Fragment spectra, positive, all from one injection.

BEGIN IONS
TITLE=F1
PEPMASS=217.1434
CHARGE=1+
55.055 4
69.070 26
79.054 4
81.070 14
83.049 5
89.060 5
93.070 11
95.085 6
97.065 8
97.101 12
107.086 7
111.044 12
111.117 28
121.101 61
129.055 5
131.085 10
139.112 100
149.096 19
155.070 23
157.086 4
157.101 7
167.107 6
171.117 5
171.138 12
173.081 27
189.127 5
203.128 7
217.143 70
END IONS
[M+H]+ of C11H20O4. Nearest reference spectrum 10-Methoxy-10-oxodecanoic acid, COC(=O)CCCCCCCCC(=O)O; the fit is partial, so an isomer is as likely. Shorthand FA 10:1;O2 methyl ester. Compound class: Organic acids and derivatives > Hydroxy acids and derivatives. It comes off at 1001 s.
Peaks: m/z 55.055 C4H7+ (C7H14O4 lost); m/z 69.070 C5H9+ (C6H12O4 lost); m/z 79.054 C6H7+ (C5H14O4 lost); m/z 81.070 C6H9+ (C5H12O4 lost); m/z 83.049 C5H7O+ (C6H14O3 lost); m/z 93.070 C7H9+ (C4H12O4 lost); m/z 95.085 C7H11+ (C4H10O4 lost); m/z 97.065 C6H9O+ (C5H12O3 lost); m/z 97.101 C7H13+ (C4H8O4 lost); m/z 107.086 C8H11+ (C3H10O4 lost); m/z 111.117 C8H15+ (C3H6O4 lost); m/z 121.101 C9H13+ (C2H8O4 lost); m/z 131.085 C10H11+ (CH10O4 lost); m/z 139.112 C9H15O+ (C2H6O3 lost); m/z 149.096 C10H13O+ (CH8O3 lost); m/z 167.107 C10H15O2+ (CH6O2 lost); m/z 171.138 C10H19O2+ (CH2O2 lost); m/z 203.128 C10H19O4+ (CH2 lost); m/z 217.143 precursor

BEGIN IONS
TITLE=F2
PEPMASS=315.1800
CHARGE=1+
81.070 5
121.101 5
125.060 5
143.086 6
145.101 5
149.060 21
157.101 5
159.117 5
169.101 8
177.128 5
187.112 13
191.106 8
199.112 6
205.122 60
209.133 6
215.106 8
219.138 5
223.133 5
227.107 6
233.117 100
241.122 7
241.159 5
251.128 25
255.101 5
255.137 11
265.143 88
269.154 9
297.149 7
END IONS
Likely formula C16H26O6 ([M+H]+, ion C16H27O6+). Estimated probability 0.91. It comes off at 1001 s.
Peaks: m/z 81.070 C6H9+; m/z 121.101 C9H13+ (C7H14O6 lost); m/z 125.060 C7H9O2+ (C9H18O4 lost); m/z 143.086 C11H11+ (C5H16O6 lost); m/z 145.101 C11H13+ (C5H14O6 lost); m/z 149.060 C9H9O2+ (C7H18O4 lost); m/z 157.101 C12H13+ (C4H14O6 lost); m/z 159.117 C12H15+ (C4H12O6 lost); m/z 169.101 C13H13+ (C3H14O6 lost); m/z 177.128 C12H17O+ (C4H10O5 lost); m/z 187.112 C13H15O+ (C3H12O5 lost); m/z 199.112 C14H15O+ (C2H12O5 lost); m/z 205.122 C13H17O2+ (C3H10O4 lost); m/z 215.106 C14H15O2+ (C2H12O4 lost); m/z 219.138 C14H19O2+ (C2H8O4 lost); m/z 223.133 C13H19O3+ (C3H8O3 lost); m/z 227.107 C15H15O2+ (CH12O4 lost); m/z 233.117 C14H17O3+ (C2H10O3 lost); m/z 251.128 C14H19O4+ (C2H8O2 lost); m/z 265.143 C15H21O4+ (CH6O2 lost)

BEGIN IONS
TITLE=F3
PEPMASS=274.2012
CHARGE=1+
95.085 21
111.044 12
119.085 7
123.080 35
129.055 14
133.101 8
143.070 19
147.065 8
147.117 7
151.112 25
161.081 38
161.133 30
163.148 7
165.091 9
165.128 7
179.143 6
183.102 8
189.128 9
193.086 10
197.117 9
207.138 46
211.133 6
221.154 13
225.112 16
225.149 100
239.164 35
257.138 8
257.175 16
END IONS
Likely formula C14H24O4 ([M+NH4]+, ion C14H28NO4+). Estimated probability 0.99. It comes off at 1004 s.
Peaks: m/z 95.085 C7H11+ (C7H17NO4 lost); m/z 111.044 C6H7O2+ (C8H21NO2 lost); m/z 119.085 C9H11+ (C5H17NO4 lost); m/z 123.080 C8H11O+ (C6H17NO3 lost); m/z 129.055 C6H9O3+ (C8H19NO lost); m/z 133.101 C10H13+ (C4H15NO4 lost); m/z 143.070 C7H11O3+ (C7H17NO lost); m/z 147.065 C6H11O4+ (C8H17N lost); m/z 147.117 C11H15+ (C3H13NO4 lost); m/z 161.081 C7H13O4+ (C7H15N lost); m/z 161.133 C12H17+ (C2H11NO4 lost); m/z 163.148 C12H19+ (C2H9NO4 lost); m/z 165.128 C11H17O+ (C3H11NO3 lost); m/z 179.143 C12H19O+ (C2H9NO3 lost); m/z 189.128 C13H17O+ (CH11NO3 lost); m/z 197.117 C11H17O3+ (C3H11NO lost); m/z 207.138 C13H19O2+ (CH9NO2 lost); m/z 211.133 C12H19O3+ (C2H9NO lost); m/z 221.154 C14H21O2+ (2 H2O + NH3 lost); m/z 225.149 C13H21O3+ (CH7NO lost); m/z 239.164 C14H23O3+ (H2O + NH3 lost); m/z 257.175 C14H25O4+ (NH3 lost)

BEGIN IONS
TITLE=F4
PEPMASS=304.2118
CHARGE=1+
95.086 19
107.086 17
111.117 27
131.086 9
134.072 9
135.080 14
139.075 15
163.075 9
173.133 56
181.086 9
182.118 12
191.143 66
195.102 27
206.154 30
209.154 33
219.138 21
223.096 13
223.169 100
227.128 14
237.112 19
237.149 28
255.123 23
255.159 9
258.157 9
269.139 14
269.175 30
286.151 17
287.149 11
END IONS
Composition C15H30NO5+; not identified further. Estimated probability 1.00. It comes off at 1005 s.
Peaks: m/z 95.086 C7H11+; m/z 107.086 C8H11+ (C7H19NO5 lost); m/z 111.117 C8H15+ (C7H15NO5 lost); m/z 131.086 C10H11+ (C5H19NO5 lost); m/z 135.080 C9H11O+ (C6H19NO4 lost); m/z 139.075 C8H11O2+ (C7H19NO3 lost); m/z 163.075 C10H11O2+ (C5H19NO3 lost); m/z 173.133 C13H17+ (C2H13NO5 lost); m/z 191.143 C13H19O+ (C2H11NO4 lost); m/z 206.154 C13H20NO+ (C2H10O4 lost); m/z 209.154 C13H21O2+ (C2H9NO3 lost); m/z 219.138 C14H19O2+ (CH11NO3 lost); m/z 223.169 C14H23O2+ (CH7NO3 lost); m/z 227.128 C12H19O4+ (C3H11NO lost); m/z 237.149 C14H21O3+ (CH9NO2 lost); m/z 255.159 C14H23O4+ (CH7NO lost); m/z 269.175 C15H25O4+ (H2O + NH3 lost)

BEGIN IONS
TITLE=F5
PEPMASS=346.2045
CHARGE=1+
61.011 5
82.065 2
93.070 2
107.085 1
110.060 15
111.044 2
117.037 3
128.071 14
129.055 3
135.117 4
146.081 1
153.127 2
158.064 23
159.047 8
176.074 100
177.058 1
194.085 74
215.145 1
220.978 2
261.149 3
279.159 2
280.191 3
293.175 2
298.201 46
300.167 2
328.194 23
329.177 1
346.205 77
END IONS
Ion formula probably C17H32NO4S+. Estimated probability 0.87. It comes off at 1005 s.
Peaks: m/z 61.011 C2H5S+; m/z 110.060 C6H8NO+; m/z 128.071 C6H10NO2+; m/z 135.117 C10H15+; m/z 158.064 C7H12NOS+ (C10H20O3 lost); m/z 159.047 C7H11O2S+ (C10H21NO2 lost); m/z 176.074 C7H14NO2S+ (C10H18O2 lost); m/z 194.085 C7H16NO3S+ (C10H16O lost); m/z 298.201 C16H28NO4+ (CH4S lost); m/z 328.194 C17H30NO3S+ (H2O lost); m/z 346.205 precursor

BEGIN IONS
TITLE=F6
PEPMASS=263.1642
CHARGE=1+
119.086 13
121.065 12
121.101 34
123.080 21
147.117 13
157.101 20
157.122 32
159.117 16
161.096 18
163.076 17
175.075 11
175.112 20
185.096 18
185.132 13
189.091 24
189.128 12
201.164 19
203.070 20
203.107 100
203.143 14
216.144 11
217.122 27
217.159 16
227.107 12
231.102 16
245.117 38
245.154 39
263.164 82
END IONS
Composition C16H23O3+; not identified further. Estimated probability 1.00. It comes off at 1006 s.
Peaks: m/z 119.086 C9H11+ (C7H12O3 lost); m/z 121.065 C8H9O+ (C8H14O2 lost); m/z 121.101 C9H13+ (C7H10O3 lost); m/z 123.080 C8H11O+ (C8H12O2 lost); m/z 147.117 C11H15+ (C5H8O3 lost); m/z 157.101 C12H13+ (C4H10O3 lost); m/z 157.122 C9H17O2+ (C7H6O lost); m/z 159.117 C12H15+ (C4H8O3 lost); m/z 161.096 C11H13O+ (C5H10O2 lost); m/z 163.076 C10H11O2+ (C6H12O lost); m/z 175.075 C11H11O2+ (C5H12O lost); m/z 175.112 C12H15O+ (C4H8O2 lost); m/z 185.096 C13H13O+ (C3H10O2 lost); m/z 185.132 C14H17+ (C2H6O3 lost); m/z 189.091 C12H13O2+ (C4H10O lost); m/z 189.128 C13H17O+ (C3H6O2 lost); m/z 201.164 C15H21+ (CH2O3 lost); m/z 203.107 C13H15O2+ (C3H8O lost); m/z 203.143 C14H19O+ (C2H4O2 lost); m/z 217.122 C14H17O2+ (C2H6O lost); m/z 217.159 C15H21O+ (CH2O2 lost); m/z 245.154 C16H21O2+ (H2O lost); m/z 263.164 precursor

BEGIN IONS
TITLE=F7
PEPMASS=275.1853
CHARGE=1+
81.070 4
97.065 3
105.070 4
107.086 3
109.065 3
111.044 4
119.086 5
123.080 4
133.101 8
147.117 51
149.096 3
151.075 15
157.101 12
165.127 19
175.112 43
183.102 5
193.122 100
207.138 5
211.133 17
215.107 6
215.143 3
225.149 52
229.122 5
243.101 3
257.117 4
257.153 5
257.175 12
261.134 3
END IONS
Likely formula C14H26O5 ([M+H]+, ion C14H27O5+). Estimated probability 0.98. It comes off at 1006 s.
Peaks: m/z 81.070 C6H9+ (C8H18O5 lost); m/z 111.044 C6H7O2+ (C8H20O3 lost); m/z 119.086 C9H11+ (C5H16O5 lost); m/z 123.080 C8H11O+ (C6H16O4 lost); m/z 133.101 C10H13+ (C4H14O5 lost); m/z 147.117 C11H15+ (C3H12O5 lost); m/z 151.075 C9H11O2+ (C5H16O3 lost); m/z 157.101 C12H13+ (C2H14O5 lost); m/z 165.127 C11H17O+ (C3H10O4 lost); m/z 175.112 C12H15O+ (C2H12O4 lost); m/z 193.122 C12H17O2+ (C2H10O3 lost); m/z 207.138 C13H19O2+ (CH8O3 lost); m/z 211.133 C12H19O3+ (C2H8O2 lost); m/z 225.149 C13H21O3+ (CH6O2 lost); m/z 257.175 C14H25O4+ (H2O lost)

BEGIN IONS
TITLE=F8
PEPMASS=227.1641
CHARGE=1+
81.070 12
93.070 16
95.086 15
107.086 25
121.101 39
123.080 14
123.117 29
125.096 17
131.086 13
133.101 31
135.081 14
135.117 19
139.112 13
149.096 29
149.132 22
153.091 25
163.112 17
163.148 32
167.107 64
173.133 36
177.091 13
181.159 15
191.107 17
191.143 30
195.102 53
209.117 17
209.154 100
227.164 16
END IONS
Likely formula C13H22O3 ([M+H]+, ion C13H23O3+). Estimated probability 0.91. It comes off at 1008 s.
Peaks: m/z 81.070 C6H9+ (C7H14O3 lost); m/z 93.070 C7H9+ (C6H14O3 lost); m/z 95.086 C7H11+ (C6H12O3 lost); m/z 107.086 C8H11+ (C5H12O3 lost); m/z 121.101 C9H13+ (C4H10O3 lost); m/z 123.080 C8H11O+ (C5H12O2 lost); m/z 123.117 C9H15+ (C4H8O3 lost); m/z 125.096 C8H13O+ (C5H10O2 lost); m/z 131.086 C10H11+ (C3H12O3 lost); m/z 133.101 C10H13+ (C3H10O3 lost); m/z 135.117 C10H15+ (C3H8O3 lost); m/z 139.112 C9H15O+ (C4H8O2 lost); m/z 149.096 C10H13O+ (C3H10O2 lost); m/z 149.132 C11H17+ (C2H6O3 lost); m/z 153.091 C9H13O2+ (C4H10O lost); m/z 163.112 C11H15O+ (C2H8O2 lost); m/z 163.148 C12H19+ (CH2O2 + H2O lost); m/z 167.107 C10H15O2+ (C3H8O lost); m/z 173.133 C13H17+ (3 H2O lost); m/z 181.159 C12H21O+ (CH2O2 lost); m/z 191.143 C13H19O+ (2 H2O lost); m/z 209.154 C13H21O2+ (H2O lost); m/z 227.164 precursor

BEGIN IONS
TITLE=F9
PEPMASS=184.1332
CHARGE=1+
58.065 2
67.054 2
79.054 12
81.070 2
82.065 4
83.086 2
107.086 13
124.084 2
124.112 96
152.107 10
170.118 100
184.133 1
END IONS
Composition C10H18NO2+; not identified further. Estimated probability 1.00. It comes off at 1008 s.
Peaks: m/z 79.054 C6H7+ (C4H11NO2 lost); m/z 107.086 C8H11+ (C2H7NO2 lost); m/z 124.112 C8H14N+ (C2H4O2 lost); m/z 152.107 C9H14NO+ (CH4O lost); m/z 170.118 C9H16NO2+ (CH2 lost); m/z 184.133 precursor

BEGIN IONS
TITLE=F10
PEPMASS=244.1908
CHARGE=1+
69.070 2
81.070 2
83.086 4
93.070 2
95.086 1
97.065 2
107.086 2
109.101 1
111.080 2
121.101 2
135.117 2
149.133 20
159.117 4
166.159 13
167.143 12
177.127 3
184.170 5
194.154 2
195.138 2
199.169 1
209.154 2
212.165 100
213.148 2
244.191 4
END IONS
Likely formula C13H25NO3 ([M+H]+, ion C13H26NO3+). Likely class: Fatty Acyls. Estimated probability 1.00. It comes off at 1009 s.
Peaks: m/z 149.133 C11H17+ (C2H9NO3 lost); m/z 166.159 C11H20N+ (C2H6O3 lost); m/z 167.143 C11H19O+ (C2H7NO2 lost); m/z 184.170 C11H22NO+ (C2H4O2 lost); m/z 212.165 C12H22NO2+ (CH4O lost); m/z 244.191 precursor

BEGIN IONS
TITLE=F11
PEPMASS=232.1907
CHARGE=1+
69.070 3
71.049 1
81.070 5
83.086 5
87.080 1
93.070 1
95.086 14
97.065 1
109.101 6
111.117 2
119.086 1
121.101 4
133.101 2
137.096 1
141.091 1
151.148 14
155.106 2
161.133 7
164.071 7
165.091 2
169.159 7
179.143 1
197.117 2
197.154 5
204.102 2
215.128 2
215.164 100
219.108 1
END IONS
Composition C12H26NO3+; not identified further. Estimated probability 1.00. It comes off at 1009 s.
Peaks: m/z 81.070 C6H9+ (C6H17NO3 lost); m/z 83.086 C6H11+ (C6H15NO3 lost); m/z 95.086 C7H11+ (C5H15NO3 lost); m/z 109.101 C8H13+ (C4H13NO3 lost); m/z 151.148 C11H19+ (CH7NO3 lost); m/z 161.133 C12H17+ (H9NO3 lost); m/z 169.159 C11H21O+ (CH5NO2 lost); m/z 197.154 C12H21O2+ (H2O + NH3 lost); m/z 215.164 C12H23O3+ (NH3 lost)

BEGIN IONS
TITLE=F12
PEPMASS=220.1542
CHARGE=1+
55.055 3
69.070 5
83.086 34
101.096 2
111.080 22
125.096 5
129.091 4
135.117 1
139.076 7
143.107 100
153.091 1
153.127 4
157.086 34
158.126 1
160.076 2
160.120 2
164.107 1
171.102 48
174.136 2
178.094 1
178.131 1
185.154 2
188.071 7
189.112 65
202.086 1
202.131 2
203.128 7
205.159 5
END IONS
Likely formula C10H18O4 ([M+NH4]+, ion C10H22NO4+). Likely class: Fatty Acyls. Estimated probability 0.94. It comes off at 1010 s.
Peaks: m/z 69.070 C5H9+ (C5H13NO4 lost); m/z 83.086 C6H11+ (C4H11NO4 lost); m/z 111.080 C7H11O+ (C3H11NO3 lost); m/z 125.096 C8H13O+ (C2H9NO3 lost); m/z 139.076 C8H11O2+ (C2H11NO2 lost); m/z 143.107 C8H15O2+ (C2H7NO2 lost); m/z 157.086 C8H13O3+ (C2H9NO lost); m/z 171.102 C9H15O3+ (CH7NO lost); m/z 189.112 C9H17O4+ (CH5N lost); m/z 203.128 C10H19O4+ (NH3 lost)
Possible structures for C10H18O4 [M+NH4]+ (probability): Dimethyl suberate, COC(=O)CCCCCCC(=O)OC, p=43%; COC(=O)CCCCCCCC(=O)O, p=4%; Sebacic acid, O=C(O)CCCCCCCCC(=O)O, p=3%; other, p=50%

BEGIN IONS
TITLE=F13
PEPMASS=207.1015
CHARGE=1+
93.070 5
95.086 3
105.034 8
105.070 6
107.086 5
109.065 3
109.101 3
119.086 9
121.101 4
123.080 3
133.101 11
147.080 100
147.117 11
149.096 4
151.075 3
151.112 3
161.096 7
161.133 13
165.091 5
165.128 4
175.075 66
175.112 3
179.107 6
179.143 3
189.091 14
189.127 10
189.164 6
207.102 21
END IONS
Composition C12H15O3+; not identified further. Estimated probability 1.00. It comes off at 1010 s.
Peaks: m/z 93.070 C7H9+ (C5H6O3 lost); m/z 105.034 C7H5O+ (C5H10O2 lost); m/z 105.070 C8H9+ (C4H6O3 lost); m/z 107.086 C8H11+ (C4H4O3 lost); m/z 119.086 C9H11+ (C3H4O3 lost); m/z 133.101 C10H13+ (C2H2O3 lost); m/z 147.080 C10H11O+ (C2H4O2 lost); m/z 149.096 C10H13O+ (C2H2O2 lost); m/z 161.096 C11H13O+ (CH2O2 lost); m/z 165.091 C10H13O2+ (C2H2O lost); m/z 175.075 C11H11O2+ (CH4O lost); m/z 179.107 C11H15O2+ (CO lost); m/z 189.091 C12H13O2+ (H2O lost); m/z 207.102 precursor

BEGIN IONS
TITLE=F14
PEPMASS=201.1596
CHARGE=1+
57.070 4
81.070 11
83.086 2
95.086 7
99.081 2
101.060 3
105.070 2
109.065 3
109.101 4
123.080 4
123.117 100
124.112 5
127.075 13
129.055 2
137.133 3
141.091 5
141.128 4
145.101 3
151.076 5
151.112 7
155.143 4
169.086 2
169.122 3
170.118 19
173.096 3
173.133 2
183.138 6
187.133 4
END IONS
Ion formula probably C10H21N2O2+. Estimated probability 0.84. It comes off at 1010 s.
Peaks: m/z 57.070 C4H9+ (C6H12N2O2 lost); m/z 81.070 C6H9+ (C4H12N2O2 lost); m/z 95.086 C7H11+ (C3H10N2O2 lost); m/z 109.101 C8H13+ (C2H8N2O2 lost); m/z 123.080 C8H11O+ (C2H10N2O lost); m/z 123.117 C9H15+ (CH6N2O2 lost); m/z 124.112 C8H14N+ (C2H7NO2 lost); m/z 127.075 C7H11O2+ (C3H10N2 lost); m/z 141.091 C8H13O2+ (C2H8N2 lost); m/z 170.118 C9H16NO2+ (CH5N lost)

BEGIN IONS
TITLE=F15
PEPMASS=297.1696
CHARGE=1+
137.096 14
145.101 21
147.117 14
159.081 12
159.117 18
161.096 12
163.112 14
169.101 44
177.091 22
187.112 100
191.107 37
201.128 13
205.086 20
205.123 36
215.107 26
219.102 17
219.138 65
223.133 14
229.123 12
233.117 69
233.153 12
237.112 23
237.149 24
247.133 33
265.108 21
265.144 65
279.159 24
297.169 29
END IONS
Likely formula C16H24O5 ([M+H]+, ion C16H25O5+). Estimated probability 0.89. It comes off at 1011 s.
Peaks: m/z 137.096 C9H13O+ (C7H12O4 lost); m/z 145.101 C11H13+ (C5H12O5 lost); m/z 147.117 C11H15+ (C5H10O5 lost); m/z 159.081 C11H11O+ (C5H14O4 lost); m/z 159.117 C12H15+ (C4H10O5 lost); m/z 161.096 C11H13O+ (C5H12O4 lost); m/z 163.112 C11H15O+ (C5H10O4 lost); m/z 169.101 C13H13+ (C3H12O5 lost); m/z 177.091 C11H13O2+ (C5H12O3 lost); m/z 187.112 C13H15O+ (C3H10O4 lost); m/z 191.107 C12H15O2+ (C4H10O3 lost); m/z 201.128 C14H17O+ (C2H8O4 lost); m/z 205.123 C13H17O2+ (C3H8O3 lost); m/z 215.107 C14H15O2+ (C2H10O3 lost); m/z 219.102 C13H15O3+ (C3H10O2 lost); m/z 219.138 C14H19O2+ (C2H6O3 lost); m/z 223.133 C13H19O3+ (C3H6O2 lost); m/z 229.123 C15H17O2+ (CH8O3 lost); m/z 233.117 C14H17O3+ (C2H8O2 lost); m/z 233.153 C15H21O2+ (CH2O2 + H2O lost); m/z 237.112 C13H17O4+ (C3H8O lost); m/z 237.149 C14H21O3+ (C2H4O2 lost); m/z 247.133 C15H19O3+ (CH6O2 lost); m/z 265.144 C15H21O4+ (CH4O lost); m/z 279.159 C16H23O4+ (H2O lost); m/z 297.169 precursor

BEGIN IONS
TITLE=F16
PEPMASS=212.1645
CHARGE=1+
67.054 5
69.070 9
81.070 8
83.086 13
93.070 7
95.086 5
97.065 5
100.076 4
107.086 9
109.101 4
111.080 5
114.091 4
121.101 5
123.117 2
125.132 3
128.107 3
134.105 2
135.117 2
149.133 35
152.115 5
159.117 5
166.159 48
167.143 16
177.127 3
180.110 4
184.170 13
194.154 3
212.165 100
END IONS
Composition C12H22NO2+; not identified further. Estimated probability 1.00. Co-elutes with F10, which gives this ion as a fragment: possibly formed in the source. It comes off at 1012 s.
Peaks: m/z 67.054 C5H7+ (C7H15NO2 lost); m/z 69.070 C5H9+ (C7H13NO2 lost); m/z 81.070 C6H9+ (C6H13NO2 lost); m/z 83.086 C6H11+ (C6H11NO2 lost); m/z 93.070 C7H9+ (C5H13NO2 lost); m/z 95.086 C7H11+ (C5H11NO2 lost); m/z 97.065 C6H9O+ (C6H13NO lost); m/z 100.076 C5H10NO+ (C7H12O lost); m/z 107.086 C8H11+ (C4H11NO2 lost); m/z 109.101 C8H13+ (C4H9NO2 lost); m/z 111.080 C7H11O+ (C5H11NO lost); m/z 114.091 C6H12NO+ (C6H10O lost); m/z 121.101 C9H13+ (C3H9NO2 lost); m/z 123.117 C9H15+ (C3H7NO2 lost); m/z 125.132 C9H17+ (C3H5NO2 lost); m/z 128.107 C7H14NO+ (C5H8O lost); m/z 135.117 C10H15+ (C2H7NO2 lost); m/z 149.133 C11H17+ (CH5NO2 lost); m/z 159.117 C12H15+ (2 H2O + NH3 lost); m/z 166.159 C11H20N+ (CH2O2 lost); m/z 167.143 C11H19O+ (CH3NO lost); m/z 177.127 C12H17O+ (H2O + NH3 lost); m/z 184.170 C11H22NO+ (CO lost); m/z 194.154 C12H20NO+ (H2O lost); m/z 212.165 precursor

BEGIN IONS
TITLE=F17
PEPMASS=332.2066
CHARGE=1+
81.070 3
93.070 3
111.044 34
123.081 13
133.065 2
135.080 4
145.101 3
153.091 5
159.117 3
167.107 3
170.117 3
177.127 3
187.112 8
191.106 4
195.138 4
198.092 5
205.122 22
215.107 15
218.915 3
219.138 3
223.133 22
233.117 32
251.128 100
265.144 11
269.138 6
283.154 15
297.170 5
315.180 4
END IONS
Composition C16H30NO6+; not identified further. Estimated probability 0.99. It comes off at 1013 s.
Peaks: m/z 111.044 C6H7O2+; m/z 123.081 C8H11O+; m/z 135.080 C9H11O+ (C7H19NO5 lost); m/z 153.091 C9H13O2+ (C7H17NO4 lost); m/z 187.112 C13H15O+ (C3H15NO5 lost); m/z 205.122 C13H17O2+ (C3H13NO4 lost); m/z 215.107 C14H15O2+ (C2H15NO4 lost); m/z 223.133 C13H19O3+ (C3H11NO3 lost); m/z 233.117 C14H17O3+ (C2H13NO3 lost); m/z 251.128 C14H19O4+ (C2H11NO2 lost); m/z 265.144 C15H21O4+ (CH9NO2 lost); m/z 269.138 C14H21O5+ (C2H9NO lost); m/z 283.154 C15H23O5+ (CH7NO lost); m/z 297.170 C16H25O5+ (H2O + NH3 lost); m/z 315.180 C16H27O6+ (NH3 lost)

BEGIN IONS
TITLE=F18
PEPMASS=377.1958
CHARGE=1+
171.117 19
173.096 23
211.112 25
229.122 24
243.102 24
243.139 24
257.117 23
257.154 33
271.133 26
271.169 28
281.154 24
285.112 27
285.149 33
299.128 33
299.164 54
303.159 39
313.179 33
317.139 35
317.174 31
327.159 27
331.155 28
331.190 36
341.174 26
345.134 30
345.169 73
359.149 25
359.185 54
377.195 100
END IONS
Likely formula C21H28O6 ([M+H]+, ion C21H29O6+). Estimated probability 0.89. It comes off at 1014 s.
Peaks: m/z 171.117 C13H15+; m/z 173.096 C12H13O+; m/z 211.112 C15H15O+ (C6H14O5 lost); m/z 229.122 C15H17O2+ (C6H12O4 lost); m/z 243.102 C15H15O3+ (C6H14O3 lost); m/z 243.139 C16H19O2+ (C5H10O4 lost); m/z 257.117 C16H17O3+ (C5H12O3 lost); m/z 257.154 C17H21O2+ (C4H8O4 lost); m/z 271.133 C17H19O3+ (C4H10O3 lost); m/z 271.169 C18H23O2+ (C3H6O4 lost); m/z 281.154 C19H21O2+ (C2H8O4 lost); m/z 285.149 C18H21O3+ (C3H8O3 lost); m/z 299.128 C18H19O4+ (C3H10O2 lost); m/z 299.164 C19H23O3+ (C2H6O3 lost); m/z 303.159 C18H23O4+ (C3H6O2 lost); m/z 313.179 C20H25O3+ (CH2O2 + H2O lost); m/z 317.139 C18H21O5+ (C3H8O lost); m/z 317.174 C19H25O4+ (C2H4O2 lost); m/z 327.159 C20H23O4+ (CH6O2 lost); m/z 331.155 C19H23O5+ (C2H6O lost); m/z 331.190 C20H27O4+ (CH2O2 lost); m/z 341.174 C21H25O4+ (2 H2O lost); m/z 345.169 C20H25O5+ (CH4O lost); m/z 359.185 C21H27O5+ (H2O lost); m/z 377.195 precursor

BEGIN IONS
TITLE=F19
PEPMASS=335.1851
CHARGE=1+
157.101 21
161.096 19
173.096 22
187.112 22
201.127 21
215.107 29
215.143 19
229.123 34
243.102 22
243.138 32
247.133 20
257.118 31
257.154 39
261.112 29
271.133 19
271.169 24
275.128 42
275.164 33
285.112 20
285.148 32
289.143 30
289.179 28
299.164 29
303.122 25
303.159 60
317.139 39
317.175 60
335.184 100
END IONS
Composition C19H27O5+; not identified further. Estimated probability 1.00. It comes off at 1014 s.
Peaks: m/z 157.101 C12H13+ (C7H14O5 lost); m/z 161.096 C11H13O+ (C8H14O4 lost); m/z 173.096 C12H13O+ (C7H14O4 lost); m/z 187.112 C13H15O+ (C6H12O4 lost); m/z 201.127 C14H17O+ (C5H10O4 lost); m/z 215.107 C14H15O2+ (C5H12O3 lost); m/z 215.143 C15H19O+ (C4H8O4 lost); m/z 229.123 C15H17O2+ (C4H10O3 lost); m/z 243.138 C16H19O2+ (C3H8O3 lost); m/z 247.133 C15H19O3+ (C4H8O2 lost); m/z 257.118 C16H17O3+ (C3H10O2 lost); m/z 257.154 C17H21O2+ (C2H6O3 lost); m/z 261.112 C15H17O4+ (C4H10O lost); m/z 271.133 C17H19O3+ (C2H8O2 lost); m/z 271.169 C18H23O2+ (CH2O2 + H2O lost); m/z 275.128 C16H19O4+ (C3H8O lost); m/z 275.164 C17H23O3+ (C2H4O2 lost); m/z 285.148 C18H21O3+ (CH6O2 lost); m/z 289.143 C17H21O4+ (C2H6O lost); m/z 289.179 C18H25O3+ (CH2O2 lost); m/z 299.164 C19H23O3+ (2 H2O lost); m/z 303.159 C18H23O4+ (CH4O lost); m/z 317.175 C19H25O4+ (H2O lost); m/z 335.184 precursor

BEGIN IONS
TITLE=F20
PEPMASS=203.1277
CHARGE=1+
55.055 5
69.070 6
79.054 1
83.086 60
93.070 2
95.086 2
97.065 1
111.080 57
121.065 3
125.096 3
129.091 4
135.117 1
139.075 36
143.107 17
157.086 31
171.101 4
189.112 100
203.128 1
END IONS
Likely formula C10H18O4 ([M+H]+, ion C10H19O4+). Likely class: Fatty Acyls. Estimated probability 0.99. It comes off at 1017 s.
Peaks: m/z 55.055 C4H7+ (C6H12O4 lost); m/z 69.070 C5H9+ (C5H10O4 lost); m/z 83.086 C6H11+ (C4H8O4 lost); m/z 111.080 C7H11O+ (C3H8O3 lost); m/z 129.091 C7H13O2+ (C3H6O2 lost); m/z 139.075 C8H11O2+ (C2H8O2 lost); m/z 143.107 C8H15O2+ (C2H4O2 lost); m/z 157.086 C8H13O3+ (C2H6O lost); m/z 189.112 C9H17O4+ (CH2 lost); m/z 203.128 precursor
Possible structures for C10H18O4 [M+H]+ (probability): 8-ethoxy-8-oxooctanoic acid, CCOC(=O)CCCCCCC(=O)O, p=18%; Dimethyl suberate, COC(=O)CCCCCCC(=O)OC, p=13%; Sebacic acid, O=C(O)CCCCCCCCC(=O)O, p=9%; COC(=O)CCCCCCCC(=O)O, p=8%; other, p=52%

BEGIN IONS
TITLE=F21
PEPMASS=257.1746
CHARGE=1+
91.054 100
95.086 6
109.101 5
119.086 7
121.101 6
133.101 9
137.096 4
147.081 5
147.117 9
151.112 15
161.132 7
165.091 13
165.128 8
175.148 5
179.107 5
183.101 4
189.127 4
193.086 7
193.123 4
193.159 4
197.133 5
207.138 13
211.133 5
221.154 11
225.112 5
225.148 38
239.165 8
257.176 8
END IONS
Composition C14H25O4+; not identified further. Estimated probability 1.00. It comes off at 1018 s.
Peaks: m/z 91.054 C7H7+ (C7H18O4 lost); m/z 95.086 C7H11+ (C7H14O4 lost); m/z 109.101 C8H13+ (C6H12O4 lost); m/z 119.086 C9H11+ (C5H14O4 lost); m/z 121.101 C9H13+ (C5H12O4 lost); m/z 133.101 C10H13+ (C4H12O4 lost); m/z 137.096 C9H13O+ (C5H12O3 lost); m/z 147.117 C11H15+ (C3H10O4 lost); m/z 151.112 C10H15O+ (C4H10O3 lost); m/z 161.132 C12H17+ (C2H8O4 lost); m/z 165.128 C11H17O+ (C3H8O3 lost); m/z 175.148 C13H19+ (CH6O4 lost); m/z 179.107 C11H15O2+ (C3H10O2 lost); m/z 183.101 C10H15O3+ (C4H10O lost); m/z 189.127 C13H17O+ (CH8O3 lost); m/z 193.123 C12H17O2+ (C2H8O2 lost); m/z 193.159 C13H21O+ (CH2O2 + H2O lost); m/z 207.138 C13H19O2+ (CH6O2 lost); m/z 211.133 C12H19O3+ (C2H6O lost); m/z 221.154 C14H21O2+ (2 H2O lost); m/z 225.148 C13H21O3+ (CH4O lost); m/z 239.165 C14H23O3+ (H2O lost); m/z 257.176 precursor

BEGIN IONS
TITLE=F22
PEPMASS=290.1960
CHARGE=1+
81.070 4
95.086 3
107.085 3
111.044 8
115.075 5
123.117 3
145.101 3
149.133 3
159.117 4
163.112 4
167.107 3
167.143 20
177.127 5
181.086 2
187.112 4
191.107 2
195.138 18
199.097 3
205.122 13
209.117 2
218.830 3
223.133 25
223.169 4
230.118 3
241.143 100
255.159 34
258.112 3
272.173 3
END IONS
Composition C14H28NO5+; not identified further. Estimated probability 1.00. It comes off at 1020 s.
Peaks: m/z 111.044 C6H7O2+ (C8H21NO3 lost); m/z 115.075 C6H11O2+ (C8H17NO3 lost); m/z 163.112 C11H15O+ (C3H13NO4 lost); m/z 167.143 C11H19O+ (C3H9NO4 lost); m/z 177.127 C12H17O+ (C2H11NO4 lost); m/z 187.112 C13H15O+ (CH13NO4 lost); m/z 195.138 C12H19O2+ (C2H9NO3 lost); m/z 205.122 C13H17O2+ (CH11NO3 lost); m/z 223.133 C13H19O3+ (CH9NO2 lost); m/z 241.143 C13H21O4+ (CH7NO lost); m/z 255.159 C14H23O4+ (H2O + NH3 lost)

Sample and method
Source given for the study: environmental samples
Method: laboratory 24
Material: algae extract 5% in marine DOM
Extract: PPL solid-phase extraction
Project: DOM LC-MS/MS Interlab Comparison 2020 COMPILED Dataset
